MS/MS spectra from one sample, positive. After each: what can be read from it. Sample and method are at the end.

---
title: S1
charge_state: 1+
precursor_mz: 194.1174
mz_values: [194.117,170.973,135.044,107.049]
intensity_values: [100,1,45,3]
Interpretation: Ion formula C11H16NO2+; adduct and structure open.
Annotated peaks: 107.049: C7H7O+ (loss of C4H9NO); 135.044: C8H7O2+ (loss of C3H9N); 194.117: precursor

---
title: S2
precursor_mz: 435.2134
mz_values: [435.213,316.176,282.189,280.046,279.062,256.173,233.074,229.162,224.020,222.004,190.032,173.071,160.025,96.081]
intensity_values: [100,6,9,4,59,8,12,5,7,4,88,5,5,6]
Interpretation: No confident match or formula.

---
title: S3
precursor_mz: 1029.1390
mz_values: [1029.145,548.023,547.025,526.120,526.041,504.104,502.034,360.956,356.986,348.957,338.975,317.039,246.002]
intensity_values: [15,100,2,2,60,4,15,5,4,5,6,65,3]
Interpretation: Unassigned.

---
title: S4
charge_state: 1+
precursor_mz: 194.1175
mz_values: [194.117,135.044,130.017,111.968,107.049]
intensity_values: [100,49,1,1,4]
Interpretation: Ion formula C11H16NO2+; adduct and structure open.
Annotated peaks: 107.049: C7H7O+ (loss of C4H9NO); 135.044: C8H7O2+ (loss of C3H9N); 194.117: precursor

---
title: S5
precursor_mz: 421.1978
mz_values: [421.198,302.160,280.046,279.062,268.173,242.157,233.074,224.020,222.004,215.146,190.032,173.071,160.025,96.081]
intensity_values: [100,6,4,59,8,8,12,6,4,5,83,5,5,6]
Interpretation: Unknown.

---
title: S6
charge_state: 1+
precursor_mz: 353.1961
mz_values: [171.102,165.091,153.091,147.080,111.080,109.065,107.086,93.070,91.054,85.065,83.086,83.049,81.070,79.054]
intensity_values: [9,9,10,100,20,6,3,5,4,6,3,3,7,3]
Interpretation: Ion formula C19H29O6+; adduct and structure open.
Annotated peaks: 81.070: C6H9+; 85.065: C5H9O+; 93.070: C7H9+; 109.065: C7H9O+; 111.080: C7H11O+; 147.080: C10H11O+; 153.091: C9H13O2+; 165.091: C10H13O2+ (loss of C9H16O4); 171.102: C9H15O3+ (loss of C10H14O3)
